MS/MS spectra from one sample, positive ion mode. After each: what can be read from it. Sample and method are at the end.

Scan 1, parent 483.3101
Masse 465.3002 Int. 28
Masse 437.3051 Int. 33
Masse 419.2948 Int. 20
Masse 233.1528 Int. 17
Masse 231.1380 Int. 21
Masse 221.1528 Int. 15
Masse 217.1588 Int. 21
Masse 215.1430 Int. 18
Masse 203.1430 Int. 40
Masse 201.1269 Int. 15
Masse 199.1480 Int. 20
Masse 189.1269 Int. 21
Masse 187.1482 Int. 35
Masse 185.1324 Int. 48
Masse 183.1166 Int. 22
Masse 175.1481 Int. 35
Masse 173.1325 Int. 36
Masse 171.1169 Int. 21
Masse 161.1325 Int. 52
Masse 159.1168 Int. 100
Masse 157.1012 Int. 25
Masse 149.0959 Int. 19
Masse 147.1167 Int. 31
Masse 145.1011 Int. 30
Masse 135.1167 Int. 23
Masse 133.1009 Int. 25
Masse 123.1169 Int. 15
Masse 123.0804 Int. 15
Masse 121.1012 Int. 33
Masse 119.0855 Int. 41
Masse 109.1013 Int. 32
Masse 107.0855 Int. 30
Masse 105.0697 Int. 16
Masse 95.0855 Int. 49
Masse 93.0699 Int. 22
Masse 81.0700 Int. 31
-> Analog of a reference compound (C#CCOC(=O)C1(C)CCC2(C)CCC3(C)C(=C2C1)CC(=O)C1C2(C)CCC(OC(C)=O)C(C)(C)C2CCC13C); mass difference -68.0626, -C5H8. 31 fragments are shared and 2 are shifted. That gives C30H42O5 ([M+H]+). The scaffold is a hypothesis. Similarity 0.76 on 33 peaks. RT = 279 s.
Peak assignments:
  81.0700: C6H9+
  93.0699: C7H9+
  95.0855: C7H11+
  105.0697: C8H9+
  107.0855: C8H11+
  109.1013: C8H13+
  119.0855: C9H11+
  123.0804: C8H11O+
  123.1169: C9H15+
  135.1167: C10H15+
  145.1011: C11H13+
  147.1167: C11H15+
  149.0959: C10H13O+
  157.1012: C12H13+
  159.1168: C12H15+
  161.1325: C12H17+
  171.1169: C13H15+
  173.1325: C13H17+
  175.1481: C13H19+
  185.1324: C14H17+
  187.1482: C14H19+
  199.1480: C15H19+
  203.1430: C14H19O+
  215.1430: C15H19O+
  217.1588: C15H21O+

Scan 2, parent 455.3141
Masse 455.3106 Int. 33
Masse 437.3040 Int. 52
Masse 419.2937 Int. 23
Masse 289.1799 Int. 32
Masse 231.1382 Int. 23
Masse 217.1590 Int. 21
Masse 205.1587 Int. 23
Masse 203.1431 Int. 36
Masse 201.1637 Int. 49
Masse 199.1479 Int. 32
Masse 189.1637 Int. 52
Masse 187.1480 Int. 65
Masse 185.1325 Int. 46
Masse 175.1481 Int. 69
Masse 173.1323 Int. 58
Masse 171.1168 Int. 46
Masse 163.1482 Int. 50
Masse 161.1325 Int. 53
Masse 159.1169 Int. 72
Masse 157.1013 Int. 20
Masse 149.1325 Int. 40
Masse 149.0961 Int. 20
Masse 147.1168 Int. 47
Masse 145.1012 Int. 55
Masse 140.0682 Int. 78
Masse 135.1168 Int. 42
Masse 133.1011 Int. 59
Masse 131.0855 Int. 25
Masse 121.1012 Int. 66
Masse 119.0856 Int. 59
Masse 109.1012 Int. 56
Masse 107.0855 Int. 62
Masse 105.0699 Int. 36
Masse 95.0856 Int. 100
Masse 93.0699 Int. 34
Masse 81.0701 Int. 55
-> Composition C29H43O4+; not identified further. RT = 280 s.
Peak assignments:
  81.0701: C6H9+
  93.0699: C7H9+
  95.0856: C7H11+
  105.0699: C8H9+
  107.0855: C8H11+
  109.1012: C8H13+
  119.0856: C9H11+
  131.0855: C10H11+
  135.1168: C10H15+
  145.1012: C11H13+
  147.1168: C11H15+
  149.0961: C10H13O+
  149.1325: C11H17+
  157.1013: C12H13+
  159.1169: C12H15+
  161.1325: C12H17+
  163.1482: C12H19+
  171.1168: C13H15+
  173.1323: C13H17+
  175.1481: C13H19+
  185.1325: C14H17+
  187.1480: C14H19+
  189.1637: C14H21+
  199.1479: C15H19+
  201.1637: C15H21+
  203.1431: C14H19O+
  205.1587: C14H21O+
  217.1590: C15H21O+
  231.1382: C15H19O2+
  289.1799: C18H25O3+
  419.2937: C29H39O2+
  437.3040: C29H41O3+
  455.3106: C29H43O4+ precursor

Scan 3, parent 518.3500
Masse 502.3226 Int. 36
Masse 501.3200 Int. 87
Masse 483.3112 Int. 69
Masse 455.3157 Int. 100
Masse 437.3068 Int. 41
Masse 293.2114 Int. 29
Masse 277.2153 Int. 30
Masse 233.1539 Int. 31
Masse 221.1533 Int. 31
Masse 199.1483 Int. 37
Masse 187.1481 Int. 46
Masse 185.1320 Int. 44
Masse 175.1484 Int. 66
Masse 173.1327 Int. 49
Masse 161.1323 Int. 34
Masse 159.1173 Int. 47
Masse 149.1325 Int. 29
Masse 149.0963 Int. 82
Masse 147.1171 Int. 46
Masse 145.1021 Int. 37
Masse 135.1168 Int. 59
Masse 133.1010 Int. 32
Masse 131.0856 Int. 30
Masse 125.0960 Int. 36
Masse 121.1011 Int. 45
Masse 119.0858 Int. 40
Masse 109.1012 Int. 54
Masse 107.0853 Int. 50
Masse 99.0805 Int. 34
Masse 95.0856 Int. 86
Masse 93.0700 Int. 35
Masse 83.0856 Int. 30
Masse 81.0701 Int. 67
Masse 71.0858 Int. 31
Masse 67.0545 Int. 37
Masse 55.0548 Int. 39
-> Ion C30H48NO6+, likely [M+NH4]+ of C30H44O6; structure open. RT = 280 s.
Peak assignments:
  55.0548: C4H7+
  67.0545: C5H7+
  71.0858: C5H11+
  81.0701: C6H9+
  83.0856: C6H11+
  93.0700: C7H9+
  95.0856: C7H11+
  99.0805: C6H11O+
  107.0853: C8H11+
  109.1012: C8H13+
  119.0858: C9H11+
  125.0960: C8H13O+
  131.0856: C10H11+
  135.1168: C10H15+
  145.1021: C11H13+
  147.1171: C11H15+
  149.0963: C10H13O+
  149.1325: C11H17+
  159.1173: C12H15+
  161.1323: C12H17+
  173.1327: C13H17+
  175.1484: C13H19+
  185.1320: C14H17+
  187.1481: C14H19+
  199.1483: C15H19+
  221.1533: C14H21O2+
  233.1539: C15H21O2+
  277.2153: C18H29O2+
  293.2114: C18H29O3+
  437.3068: C29H41O3+
  455.3157: C29H43O4+
  483.3112: C30H43O5+
  501.3200: C30H45O6+

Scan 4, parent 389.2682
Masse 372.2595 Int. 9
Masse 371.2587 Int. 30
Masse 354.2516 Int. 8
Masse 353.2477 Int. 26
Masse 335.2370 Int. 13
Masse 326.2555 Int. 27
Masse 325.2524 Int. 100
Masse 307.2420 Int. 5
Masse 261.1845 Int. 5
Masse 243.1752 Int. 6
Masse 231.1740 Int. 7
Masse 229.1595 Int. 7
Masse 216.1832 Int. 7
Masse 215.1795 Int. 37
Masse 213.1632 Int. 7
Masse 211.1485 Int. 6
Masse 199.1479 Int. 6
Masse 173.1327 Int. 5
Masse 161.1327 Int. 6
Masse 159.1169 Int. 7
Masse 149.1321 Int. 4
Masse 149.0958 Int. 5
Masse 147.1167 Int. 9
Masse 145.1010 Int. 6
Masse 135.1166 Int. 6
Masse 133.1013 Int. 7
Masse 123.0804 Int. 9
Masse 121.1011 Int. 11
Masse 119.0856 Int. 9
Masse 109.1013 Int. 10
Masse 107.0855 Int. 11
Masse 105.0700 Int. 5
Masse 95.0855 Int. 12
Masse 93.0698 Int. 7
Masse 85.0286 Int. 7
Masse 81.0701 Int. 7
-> Level 3: related to the [M+H-H2O]+ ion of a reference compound, CC(C=CC(=O)O)C1CCC2C3CCC4CC(O)CCC4(C)C3CC(O)C12C, with +O (+15.9949 Da). (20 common, 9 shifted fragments) Ion formula C24H37O4+. The formula is firmer than the structure. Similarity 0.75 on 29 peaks. RT = 282 s.
Peak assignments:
  95.0855: C7H11+
  105.0700: C8H9+
  107.0855: C8H11+
  109.1013: C8H13+
  119.0856: C9H11+
  123.0804: C8H11O+
  135.1166: C10H15+
  145.1010: C11H13+
  147.1167: C11H15+
  149.0958: C10H13O+
  149.1321: C11H17+
  159.1169: C12H15+
  161.1327: C12H17+
  173.1327: C13H17+
  199.1479: C15H19+
  211.1485: C16H19+
  213.1632: C16H21+
  215.1795: C16H23+
  229.1595: C16H21O+
  231.1740: C16H23O+
  243.1752: C17H23O+
  261.1845: C17H25O2+
  325.2524: C23H33O+
  335.2370: C24H31O+
  353.2477: C24H33O2+
  371.2587: C24H35O3+

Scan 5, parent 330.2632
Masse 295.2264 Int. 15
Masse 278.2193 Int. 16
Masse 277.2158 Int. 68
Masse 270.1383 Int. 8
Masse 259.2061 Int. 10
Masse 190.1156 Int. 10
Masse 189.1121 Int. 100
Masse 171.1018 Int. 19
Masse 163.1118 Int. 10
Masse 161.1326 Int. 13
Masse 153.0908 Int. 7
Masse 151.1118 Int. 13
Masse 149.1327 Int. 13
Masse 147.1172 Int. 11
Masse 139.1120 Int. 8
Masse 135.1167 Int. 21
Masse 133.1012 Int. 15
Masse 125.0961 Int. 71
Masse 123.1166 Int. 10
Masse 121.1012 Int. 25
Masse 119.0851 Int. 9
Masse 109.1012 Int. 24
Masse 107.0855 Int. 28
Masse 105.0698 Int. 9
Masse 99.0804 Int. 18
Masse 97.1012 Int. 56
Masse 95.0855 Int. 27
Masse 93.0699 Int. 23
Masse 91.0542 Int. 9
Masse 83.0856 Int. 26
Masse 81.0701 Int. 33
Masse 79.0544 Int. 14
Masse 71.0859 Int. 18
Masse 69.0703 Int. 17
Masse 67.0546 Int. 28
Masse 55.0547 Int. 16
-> Ion C18H36NO4+, likely [M+NH4]+ of C18H32O4; structure open. Class: Fatty Acyls. RT = 282 s.
Peak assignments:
  55.0547: C4H7+
  67.0546: C5H7+
  69.0703: C5H9+
  71.0859: C5H11+
  79.0544: C6H7+
  81.0701: C6H9+
  83.0856: C6H11+
  91.0542: C7H7+
  93.0699: C7H9+
  95.0855: C7H11+
  97.1012: C7H13+
  99.0804: C6H11O+
  105.0698: C8H9+
  107.0855: C8H11+
  109.1012: C8H13+
  119.0851: C9H11+
  123.1166: C9H15+
  125.0961: C8H13O+
  135.1167: C10H15+
  139.1120: C9H15O+
  147.1172: C11H15+
  149.1327: C11H17+
  151.1118: C10H15O+
  153.0908: C9H13O2+
  161.1326: C12H17+
  163.1118: C11H15O+
  171.1018: C9H15O3+
  189.1121: C9H17O4+
  259.2061: C18H27O+
  277.2158: C18H29O2+
  295.2264: C18H31O3+

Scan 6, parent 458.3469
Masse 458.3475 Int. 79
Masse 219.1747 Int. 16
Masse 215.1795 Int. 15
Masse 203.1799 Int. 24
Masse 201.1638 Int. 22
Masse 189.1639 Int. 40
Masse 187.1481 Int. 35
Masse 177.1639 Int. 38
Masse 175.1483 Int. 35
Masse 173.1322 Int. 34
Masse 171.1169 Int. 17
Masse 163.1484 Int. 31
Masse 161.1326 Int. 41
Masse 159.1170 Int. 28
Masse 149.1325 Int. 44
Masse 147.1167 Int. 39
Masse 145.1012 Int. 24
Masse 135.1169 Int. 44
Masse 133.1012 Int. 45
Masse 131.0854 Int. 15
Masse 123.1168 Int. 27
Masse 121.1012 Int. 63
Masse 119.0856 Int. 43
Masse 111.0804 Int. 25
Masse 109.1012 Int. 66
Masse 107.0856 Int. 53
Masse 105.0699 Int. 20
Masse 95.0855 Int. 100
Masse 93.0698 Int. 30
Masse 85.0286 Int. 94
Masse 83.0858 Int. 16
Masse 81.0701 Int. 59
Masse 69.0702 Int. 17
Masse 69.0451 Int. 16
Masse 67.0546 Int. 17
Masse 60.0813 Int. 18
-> Level 3: CAR 18:1;O2 | C25H47NO6 | [M+H]+. The places of the oxygens and of any double bond are not determined. RT = 283 s.
Peak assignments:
  60.0813: C3H10N+
  67.0546: C5H7+
  69.0702: C5H9+
  81.0701: C6H9+
  83.0858: C6H11+
  85.0286: C4H5O2+
  93.0698: C7H9+
  95.0855: C7H11+
  105.0699: C8H9+
  107.0856: C8H11+
  109.1012: C8H13+
  111.0804: C7H11O+
  119.0856: C9H11+
  123.1168: C9H15+
  131.0854: C10H11+
  135.1169: C10H15+
  145.1012: C11H13+
  147.1167: C11H15+
  149.1325: C11H17+
  159.1170: C12H15+
  161.1326: C12H17+
  163.1484: C12H19+
  171.1169: C13H15+
  173.1322: C13H17+
  175.1483: C13H19+
  177.1639: C13H21+
  187.1481: C14H19+
  189.1639: C14H21+
  201.1638: C15H21+
  203.1799: C15H23+
  215.1795: C16H23+
  219.1747: C15H23O+
  458.3475: C25H48NO6+ precursor

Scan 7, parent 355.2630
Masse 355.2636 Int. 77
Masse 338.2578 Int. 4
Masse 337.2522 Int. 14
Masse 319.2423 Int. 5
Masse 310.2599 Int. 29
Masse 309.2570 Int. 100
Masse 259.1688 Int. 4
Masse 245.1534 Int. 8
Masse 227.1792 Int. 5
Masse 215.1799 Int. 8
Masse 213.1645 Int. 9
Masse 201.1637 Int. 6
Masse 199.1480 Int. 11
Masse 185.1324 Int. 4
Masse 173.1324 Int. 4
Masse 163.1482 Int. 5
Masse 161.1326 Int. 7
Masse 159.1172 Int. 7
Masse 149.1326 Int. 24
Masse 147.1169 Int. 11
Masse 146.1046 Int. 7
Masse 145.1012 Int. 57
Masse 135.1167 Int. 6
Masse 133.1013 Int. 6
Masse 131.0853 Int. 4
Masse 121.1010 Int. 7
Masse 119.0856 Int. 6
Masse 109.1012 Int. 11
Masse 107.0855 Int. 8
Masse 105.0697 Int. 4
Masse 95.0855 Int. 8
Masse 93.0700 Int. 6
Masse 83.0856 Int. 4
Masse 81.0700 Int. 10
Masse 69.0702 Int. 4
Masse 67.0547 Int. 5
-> Composition C24H35O2+; not identified further. Class: Steroids and steroid derivatives. RT = 284 s.
Peak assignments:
  67.0547: C5H7+
  81.0700: C6H9+
  83.0856: C6H11+
  93.0700: C7H9+
  95.0855: C7H11+
  107.0855: C8H11+
  109.1012: C8H13+
  119.0856: C9H11+
  131.0853: C10H11+
  135.1167: C10H15+
  145.1012: C11H13+
  147.1169: C11H15+
  149.1326: C11H17+
  159.1172: C12H15+
  161.1326: C12H17+
  163.1482: C12H19+
  173.1324: C13H17+
  199.1480: C15H19+
  201.1637: C15H21+
  213.1645: C16H21+
  215.1799: C16H23+
  227.1792: C17H23+
  245.1534: C16H21O2+
  309.2570: C23H33+
  319.2423: C24H31+
  337.2522: C24H33O+
  355.2636: C24H35O2+ precursor

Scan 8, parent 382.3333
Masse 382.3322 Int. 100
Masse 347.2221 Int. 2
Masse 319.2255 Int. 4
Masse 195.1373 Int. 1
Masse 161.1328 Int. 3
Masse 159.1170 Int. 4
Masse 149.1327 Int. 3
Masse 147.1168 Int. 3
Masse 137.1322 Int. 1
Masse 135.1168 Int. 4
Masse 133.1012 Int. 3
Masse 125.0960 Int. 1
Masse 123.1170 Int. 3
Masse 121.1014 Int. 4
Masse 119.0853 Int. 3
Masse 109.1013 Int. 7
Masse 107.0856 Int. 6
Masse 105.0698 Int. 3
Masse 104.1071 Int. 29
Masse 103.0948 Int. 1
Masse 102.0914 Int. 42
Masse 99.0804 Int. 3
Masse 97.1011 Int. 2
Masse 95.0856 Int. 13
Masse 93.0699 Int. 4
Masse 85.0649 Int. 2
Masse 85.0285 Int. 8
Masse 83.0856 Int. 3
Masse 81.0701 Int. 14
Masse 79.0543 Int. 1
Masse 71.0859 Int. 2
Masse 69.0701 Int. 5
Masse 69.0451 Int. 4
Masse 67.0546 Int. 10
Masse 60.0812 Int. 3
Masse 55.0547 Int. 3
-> Composition C23H44NO3+; not identified further. Class: Fatty Acyls. RT = 285 s.
Peak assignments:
  55.0547: C4H7+
  60.0812: C3H10N+
  67.0546: C5H7+
  69.0701: C5H9+
  81.0701: C6H9+
  83.0856: C6H11+
  85.0285: C4H5O2+
  93.0699: C7H9+
  95.0856: C7H11+
  99.0804: C6H11O+
  102.0914: C5H12NO+
  104.1071: C5H14NO+
  105.0698: C8H9+
  107.0856: C8H11+
  109.1013: C8H13+
  119.0853: C9H11+
  123.1170: C9H15+
  135.1168: C10H15+
  147.1168: C11H15+
  149.1327: C11H17+
  159.1170: C12H15+
  161.1328: C12H17+
  382.3322: C23H44NO3+ precursor

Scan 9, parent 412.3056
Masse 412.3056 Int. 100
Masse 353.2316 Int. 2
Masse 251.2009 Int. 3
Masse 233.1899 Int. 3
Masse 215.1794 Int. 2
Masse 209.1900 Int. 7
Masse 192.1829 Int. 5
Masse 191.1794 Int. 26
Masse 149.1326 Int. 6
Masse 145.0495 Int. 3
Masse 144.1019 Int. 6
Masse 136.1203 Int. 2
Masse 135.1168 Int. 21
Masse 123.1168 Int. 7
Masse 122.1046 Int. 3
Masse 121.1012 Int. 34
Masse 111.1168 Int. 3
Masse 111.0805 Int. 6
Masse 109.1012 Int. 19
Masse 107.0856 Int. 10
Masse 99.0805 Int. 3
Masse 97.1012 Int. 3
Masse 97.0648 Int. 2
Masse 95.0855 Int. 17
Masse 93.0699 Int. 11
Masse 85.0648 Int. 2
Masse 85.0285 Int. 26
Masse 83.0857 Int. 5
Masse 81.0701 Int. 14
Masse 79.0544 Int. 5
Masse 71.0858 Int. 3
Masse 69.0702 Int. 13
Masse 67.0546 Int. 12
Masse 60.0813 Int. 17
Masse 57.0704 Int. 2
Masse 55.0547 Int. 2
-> Level 3: CAR 16:2;O | C23H41NO5 | [M+H]+. RT = 285 s.
Peak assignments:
  55.0547: C4H7+
  57.0704: C4H9+
  60.0813: C3H10N+
  67.0546: C5H7+
  69.0702: C5H9+
  71.0858: C5H11+
  79.0544: C6H7+
  81.0701: C6H9+
  83.0857: C6H11+
  85.0285: C4H5O2+
  85.0648: C5H9O+
  93.0699: C7H9+
  95.0855: C7H11+
  97.0648: C6H9O+
  97.1012: C7H13+
  99.0805: C6H11O+
  107.0856: C8H11+
  109.1012: C8H13+
  111.0805: C7H11O+
  111.1168: C8H15+
  123.1168: C9H15+
  135.1168: C10H15+
  144.1019: C7H14NO2+
  145.0495: C6H9O4+
  149.1326: C11H17+
  191.1794: C14H23+
  209.1900: C14H25O+
  215.1794: C16H23+
  233.1899: C16H25O+
  251.2009: C16H27O2+
  353.2316: C20H33O5+
  412.3056: C23H42NO5+ precursor

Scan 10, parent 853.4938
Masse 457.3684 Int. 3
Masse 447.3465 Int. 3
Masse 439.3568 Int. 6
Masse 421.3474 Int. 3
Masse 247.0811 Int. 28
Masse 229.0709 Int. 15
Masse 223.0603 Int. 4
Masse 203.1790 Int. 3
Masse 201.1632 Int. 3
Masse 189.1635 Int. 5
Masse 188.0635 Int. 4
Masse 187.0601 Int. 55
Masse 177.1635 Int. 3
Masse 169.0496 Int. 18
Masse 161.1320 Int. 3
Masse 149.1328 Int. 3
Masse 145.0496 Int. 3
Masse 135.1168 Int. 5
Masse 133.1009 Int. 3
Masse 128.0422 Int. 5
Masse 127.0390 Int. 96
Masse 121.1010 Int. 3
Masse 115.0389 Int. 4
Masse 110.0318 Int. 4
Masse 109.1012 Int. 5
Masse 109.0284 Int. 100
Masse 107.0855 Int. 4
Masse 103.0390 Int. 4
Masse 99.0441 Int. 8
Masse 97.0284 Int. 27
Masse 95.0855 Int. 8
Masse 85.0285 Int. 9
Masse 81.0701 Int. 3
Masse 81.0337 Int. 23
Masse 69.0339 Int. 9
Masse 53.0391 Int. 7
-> Ion C45H73O15+, likely [M+H]+ of C45H72O15; structure open. RT = 286 s.
Peak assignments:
  53.0391: C4H5+
  69.0339: C4H5O+
  81.0337: C5H5O+
  85.0285: C4H5O2+
  95.0855: C7H11+
  97.0284: C5H5O2+
  99.0441: C5H7O2+
  103.0390: C4H7O3+
  107.0855: C8H11+
  109.0284: C6H5O2+
  109.1012: C8H13+
  115.0389: C5H7O3+
  127.0390: C6H7O3+
  135.1168: C10H15+
  169.0496: C8H9O4+
  187.0601: C8H11O5+
  189.1635: C14H21+
  229.0709: C10H13O6+
  247.0811: C10H15O7+
  439.3568: C30H47O2+

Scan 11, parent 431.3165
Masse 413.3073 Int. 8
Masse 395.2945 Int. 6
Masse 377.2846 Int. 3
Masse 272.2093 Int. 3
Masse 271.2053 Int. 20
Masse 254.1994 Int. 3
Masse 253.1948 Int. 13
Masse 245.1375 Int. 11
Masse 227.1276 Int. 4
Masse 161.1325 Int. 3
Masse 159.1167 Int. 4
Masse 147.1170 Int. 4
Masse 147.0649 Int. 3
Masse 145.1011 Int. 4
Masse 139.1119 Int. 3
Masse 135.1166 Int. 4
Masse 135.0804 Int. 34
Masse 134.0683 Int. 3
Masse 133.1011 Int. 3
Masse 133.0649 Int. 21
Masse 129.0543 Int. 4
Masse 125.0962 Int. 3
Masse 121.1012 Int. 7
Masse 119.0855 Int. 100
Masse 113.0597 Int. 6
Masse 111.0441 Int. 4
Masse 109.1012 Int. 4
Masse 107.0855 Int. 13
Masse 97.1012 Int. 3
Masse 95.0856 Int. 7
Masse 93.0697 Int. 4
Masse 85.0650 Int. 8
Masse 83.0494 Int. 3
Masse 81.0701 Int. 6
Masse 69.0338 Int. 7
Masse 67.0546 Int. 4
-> Composition C27H43O4+; not identified further. RT = 288 s.
Peak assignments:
  67.0546: C5H7+
  69.0338: C4H5O+
  81.0701: C6H9+
  85.0650: C5H9O+
  95.0856: C7H11+
  107.0855: C8H11+
  109.1012: C8H13+
  113.0597: C6H9O2+
  119.0855: C9H11+
  129.0543: C6H9O3+
  133.0649: C9H9O+
  135.0804: C9H11O+
  135.1166: C10H15+
  145.1011: C11H13+
  227.1276: C12H19O4+
  253.1948: C19H25+
  271.2053: C19H27O+
  395.2945: C27H39O2+
  413.3073: C27H41O3+

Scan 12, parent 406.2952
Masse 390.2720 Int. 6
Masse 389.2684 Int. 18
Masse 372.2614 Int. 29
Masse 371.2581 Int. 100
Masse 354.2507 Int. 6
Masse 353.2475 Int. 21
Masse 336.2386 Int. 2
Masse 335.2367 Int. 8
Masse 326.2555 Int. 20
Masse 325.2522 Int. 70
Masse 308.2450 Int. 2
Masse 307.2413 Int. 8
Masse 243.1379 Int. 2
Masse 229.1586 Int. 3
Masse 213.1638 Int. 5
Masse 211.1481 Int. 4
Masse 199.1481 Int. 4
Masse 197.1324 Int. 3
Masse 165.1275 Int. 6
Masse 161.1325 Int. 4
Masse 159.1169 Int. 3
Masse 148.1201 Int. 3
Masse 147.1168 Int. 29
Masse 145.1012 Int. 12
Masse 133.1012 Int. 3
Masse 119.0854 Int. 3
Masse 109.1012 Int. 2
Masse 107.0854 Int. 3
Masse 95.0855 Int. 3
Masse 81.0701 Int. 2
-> Ion C24H40NO4+, likely [M+NH4]+ of C24H36O4; structure open. Class: Steroids and steroid derivatives. RT = 288 s.
Candidates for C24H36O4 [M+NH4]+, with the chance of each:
  3,12-Diketocholanic acid, CC(CCC(=O)O)C1CCC2C3CCC4CC(=O)CCC4(C)C3CC(=O)C12C, p=45%
  3,7-Diketocholanic acid, CC(CCC(=O)O)C1CCC2C3C(=O)CC4CC(=O)CCC4(C)C3CCC12C, p=7%
  other, p=48%
Peak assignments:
  145.1012: C11H13+
  147.1168: C11H15+
  161.1325: C12H17+
  165.1275: C11H17O+
  199.1481: C15H19+
  213.1638: C16H21+
  307.2413: C23H31+
  325.2522: C23H33O+
  335.2367: C24H31O+
  353.2475: C24H33O2+
  371.2581: C24H35O3+
  389.2684: C24H37O4+

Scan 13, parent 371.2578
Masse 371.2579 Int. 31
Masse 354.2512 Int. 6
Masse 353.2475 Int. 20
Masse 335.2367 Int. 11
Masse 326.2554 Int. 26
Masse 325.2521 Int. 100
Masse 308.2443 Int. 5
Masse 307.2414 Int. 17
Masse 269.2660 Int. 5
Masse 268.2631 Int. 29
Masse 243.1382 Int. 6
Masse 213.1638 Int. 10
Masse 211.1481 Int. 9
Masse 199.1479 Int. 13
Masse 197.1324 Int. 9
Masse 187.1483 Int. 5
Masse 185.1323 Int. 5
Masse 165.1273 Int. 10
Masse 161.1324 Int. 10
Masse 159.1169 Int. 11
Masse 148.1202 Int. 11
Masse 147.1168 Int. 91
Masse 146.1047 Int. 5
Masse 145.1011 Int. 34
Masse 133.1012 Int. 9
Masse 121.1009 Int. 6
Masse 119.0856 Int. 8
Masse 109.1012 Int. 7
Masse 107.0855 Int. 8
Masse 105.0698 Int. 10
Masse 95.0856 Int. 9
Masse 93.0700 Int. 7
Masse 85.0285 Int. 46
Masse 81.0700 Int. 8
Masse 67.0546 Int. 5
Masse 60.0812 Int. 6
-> Composition C24H35O3+; not identified further. Class: Steroids and steroid derivatives. Possibly formed in the source. RT = 288 s.
Peak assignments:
  67.0546: C5H7+
  81.0700: C6H9+
  85.0285: C4H5O2+
  93.0700: C7H9+
  95.0856: C7H11+
  105.0698: C8H9+
  107.0855: C8H11+
  109.1012: C8H13+
  119.0856: C9H11+
  145.1011: C11H13+
  147.1168: C11H15+
  159.1169: C12H15+
  161.1324: C12H17+
  165.1273: C11H17O+
  185.1323: C14H17+
  187.1483: C14H19+
  197.1324: C15H17+
  199.1479: C15H19+
  211.1481: C16H19+
  213.1638: C16H21+
  243.1382: C16H19O2+
  307.2414: C23H31+
  325.2521: C23H33O+
  335.2367: C24H31O+
  353.2475: C24H33O2+
  371.2579: C24H35O3+ precursor

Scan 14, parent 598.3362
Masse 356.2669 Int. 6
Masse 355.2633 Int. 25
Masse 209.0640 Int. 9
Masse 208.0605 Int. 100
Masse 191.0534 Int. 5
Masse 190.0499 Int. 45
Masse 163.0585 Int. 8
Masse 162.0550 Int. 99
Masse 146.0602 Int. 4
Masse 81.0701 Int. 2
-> Not annotated. RT = 289 s

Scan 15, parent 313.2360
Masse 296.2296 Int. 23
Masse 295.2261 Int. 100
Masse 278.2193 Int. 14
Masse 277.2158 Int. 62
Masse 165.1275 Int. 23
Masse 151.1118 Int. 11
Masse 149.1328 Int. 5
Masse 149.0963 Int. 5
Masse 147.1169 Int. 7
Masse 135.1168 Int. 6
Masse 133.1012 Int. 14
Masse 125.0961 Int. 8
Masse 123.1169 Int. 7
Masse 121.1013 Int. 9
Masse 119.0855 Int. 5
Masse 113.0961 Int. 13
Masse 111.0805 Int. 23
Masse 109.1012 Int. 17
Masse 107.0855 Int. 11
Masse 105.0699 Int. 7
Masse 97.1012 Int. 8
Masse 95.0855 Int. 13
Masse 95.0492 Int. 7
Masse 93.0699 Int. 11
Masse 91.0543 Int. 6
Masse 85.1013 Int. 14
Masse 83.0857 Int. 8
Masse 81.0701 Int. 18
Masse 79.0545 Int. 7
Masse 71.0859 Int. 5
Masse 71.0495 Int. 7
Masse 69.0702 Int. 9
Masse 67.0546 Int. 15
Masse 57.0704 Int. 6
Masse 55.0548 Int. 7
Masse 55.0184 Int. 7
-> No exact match. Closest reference: FA 18:2;O3 ([M+H-H2O]+ 311.2217), shifted by +2.0157 (+H2). 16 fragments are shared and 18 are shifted. Ion formula C18H33O4+. The link is tentative. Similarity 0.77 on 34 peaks. RT = 290 s.
Peak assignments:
  55.0548: C4H7+
  57.0704: C4H9+
  67.0546: C5H7+
  69.0702: C5H9+
  71.0859: C5H11+
  79.0545: C6H7+
  81.0701: C6H9+
  83.0857: C6H11+
  85.1013: C6H13+
  91.0543: C7H7+
  93.0699: C7H9+
  95.0492: C6H7O+
  95.0855: C7H11+
  97.1012: C7H13+
  105.0699: C8H9+
  107.0855: C8H11+
  109.1012: C8H13+
  111.0805: C7H11O+
  113.0961: C7H13O+
  119.0855: C9H11+
  123.1169: C9H15+
  125.0961: C8H13O+
  135.1168: C10H15+
  147.1169: C11H15+
  149.0963: C10H13O+
  149.1328: C11H17+
  151.1118: C10H15O+
  165.1275: C11H17O+
  277.2158: C18H29O2+
  295.2261: C18H31O3+

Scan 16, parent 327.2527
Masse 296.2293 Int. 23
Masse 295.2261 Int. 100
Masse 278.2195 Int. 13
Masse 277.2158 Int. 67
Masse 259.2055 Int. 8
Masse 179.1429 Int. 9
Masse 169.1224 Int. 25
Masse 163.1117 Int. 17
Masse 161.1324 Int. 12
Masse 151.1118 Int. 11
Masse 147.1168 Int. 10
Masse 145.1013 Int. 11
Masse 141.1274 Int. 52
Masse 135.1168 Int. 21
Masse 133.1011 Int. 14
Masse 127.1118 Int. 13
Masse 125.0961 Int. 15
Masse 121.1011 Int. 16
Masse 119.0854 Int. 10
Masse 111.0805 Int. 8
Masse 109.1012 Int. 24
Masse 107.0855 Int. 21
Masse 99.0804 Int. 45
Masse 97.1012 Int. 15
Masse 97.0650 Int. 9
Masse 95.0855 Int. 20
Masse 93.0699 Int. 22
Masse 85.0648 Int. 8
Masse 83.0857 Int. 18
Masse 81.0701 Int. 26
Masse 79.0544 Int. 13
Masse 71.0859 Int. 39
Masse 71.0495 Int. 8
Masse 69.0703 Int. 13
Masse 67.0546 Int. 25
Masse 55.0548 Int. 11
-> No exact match. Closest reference: FA 18:1;O methyl ester ([M+H-H2O]+ 295.2632), shifted by +31.9898 (+O2). (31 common, 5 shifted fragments) Ion formula C19H35O4+. The scaffold is a hypothesis. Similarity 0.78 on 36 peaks. RT = 293 s.
Peak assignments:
  55.0548: C4H7+
  67.0546: C5H7+
  69.0703: C5H9+
  71.0859: C5H11+
  79.0544: C6H7+
  81.0701: C6H9+
  83.0857: C6H11+
  93.0699: C7H9+
  95.0855: C7H11+
  97.0650: C6H9O+
  97.1012: C7H13+
  107.0855: C8H11+
  109.1012: C8H13+
  111.0805: C7H11O+
  119.0854: C9H11+
  125.0961: C8H13O+
  135.1168: C10H15+
  147.1168: C11H15+
  151.1118: C10H15O+
  161.1324: C12H17+
  169.1224: C10H17O2+
  179.1429: C12H19O+
  277.2158: C18H29O2+
  295.2261: C18H31O3+

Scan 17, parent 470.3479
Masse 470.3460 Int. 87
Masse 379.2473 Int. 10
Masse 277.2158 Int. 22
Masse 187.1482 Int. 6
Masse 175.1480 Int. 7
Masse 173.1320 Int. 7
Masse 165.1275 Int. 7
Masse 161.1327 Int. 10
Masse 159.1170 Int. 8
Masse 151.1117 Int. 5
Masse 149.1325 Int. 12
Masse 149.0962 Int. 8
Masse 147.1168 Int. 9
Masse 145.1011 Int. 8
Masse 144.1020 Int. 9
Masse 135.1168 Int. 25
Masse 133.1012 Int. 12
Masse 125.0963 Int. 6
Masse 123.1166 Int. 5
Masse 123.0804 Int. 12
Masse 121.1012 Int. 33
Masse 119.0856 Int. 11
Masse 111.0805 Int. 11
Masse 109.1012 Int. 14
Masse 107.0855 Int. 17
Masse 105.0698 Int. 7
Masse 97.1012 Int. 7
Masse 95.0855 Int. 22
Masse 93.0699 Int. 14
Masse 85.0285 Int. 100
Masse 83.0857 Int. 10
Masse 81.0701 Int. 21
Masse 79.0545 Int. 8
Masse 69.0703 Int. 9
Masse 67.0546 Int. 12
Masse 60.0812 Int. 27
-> Level 3: CAR 19:2;O2 | C26H47NO6 | [M+H]+. RT = 295 s.
Peak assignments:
  60.0812: C3H10N+
  67.0546: C5H7+
  69.0703: C5H9+
  79.0545: C6H7+
  81.0701: C6H9+
  83.0857: C6H11+
  85.0285: C4H5O2+
  93.0699: C7H9+
  95.0855: C7H11+
  97.1012: C7H13+
  105.0698: C8H9+
  107.0855: C8H11+
  109.1012: C8H13+
  111.0805: C7H11O+
  119.0856: C9H11+
  123.0804: C8H11O+
  123.1166: C9H15+
  125.0963: C8H13O+
  135.1168: C10H15+
  144.1020: C7H14NO2+
  145.1011: C11H13+
  147.1168: C11H15+
  149.0962: C10H13O+
  149.1325: C11H17+
  151.1117: C10H15O+
  159.1170: C12H15+
  161.1327: C12H17+
  165.1275: C11H17O+
  173.1320: C13H17+
  175.1480: C13H19+
  187.1482: C14H19+
  277.2158: C18H29O2+
  470.3460: C26H48NO6+ precursor

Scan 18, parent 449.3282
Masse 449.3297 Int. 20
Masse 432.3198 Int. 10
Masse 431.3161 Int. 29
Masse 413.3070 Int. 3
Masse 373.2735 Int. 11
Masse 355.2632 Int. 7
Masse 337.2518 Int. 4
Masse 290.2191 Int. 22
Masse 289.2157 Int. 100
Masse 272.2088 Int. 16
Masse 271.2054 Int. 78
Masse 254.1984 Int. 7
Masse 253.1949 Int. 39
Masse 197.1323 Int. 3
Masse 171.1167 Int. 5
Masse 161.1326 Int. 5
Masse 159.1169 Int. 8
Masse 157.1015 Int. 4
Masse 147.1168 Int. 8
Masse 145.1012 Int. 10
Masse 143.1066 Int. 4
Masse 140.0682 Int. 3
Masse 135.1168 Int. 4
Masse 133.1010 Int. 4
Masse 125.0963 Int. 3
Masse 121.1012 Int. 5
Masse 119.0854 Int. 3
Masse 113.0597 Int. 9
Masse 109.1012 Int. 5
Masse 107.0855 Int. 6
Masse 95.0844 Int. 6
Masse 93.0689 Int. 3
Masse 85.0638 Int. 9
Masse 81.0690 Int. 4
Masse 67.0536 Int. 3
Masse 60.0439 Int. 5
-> Ion C27H45O5+, likely [M+H]+ of C27H44O5; structure open. Class: Steroids and steroid derivatives. RT = 298 s.
Peak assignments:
  81.0690: C6H9+
  85.0638: C5H9O+
  95.0844: C7H11+
  107.0855: C8H11+
  109.1012: C8H13+
  113.0597: C6H9O2+
  143.1066: C8H15O2+
  145.1012: C11H13+
  147.1168: C11H15+
  159.1169: C12H15+
  161.1326: C12H17+
  171.1167: C13H15+
  271.2054: C19H27O+
  289.2157: C19H29O2+
  355.2632: C24H35O2+
  373.2735: C24H37O3+
  431.3161: C27H43O4+
  449.3297: C27H45O5+ precursor

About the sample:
Species: Mus musculus
MS platform: Q Exactive
Preparation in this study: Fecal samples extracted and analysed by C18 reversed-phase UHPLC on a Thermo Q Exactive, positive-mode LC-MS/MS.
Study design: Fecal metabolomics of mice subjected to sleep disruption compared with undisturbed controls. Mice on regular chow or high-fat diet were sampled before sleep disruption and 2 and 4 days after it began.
Method: C18 RP UHPLC, Q Exactive, positive mode
Medium: regular chow diet
Time: before sleep disruption
Treatment: control (no sleep disruption)
Material: feces
Strain: C57BL/6N
Latitude and longitude as deposited: 42.06 N, 87.67 W
Title: ONR MouseStudy
Repository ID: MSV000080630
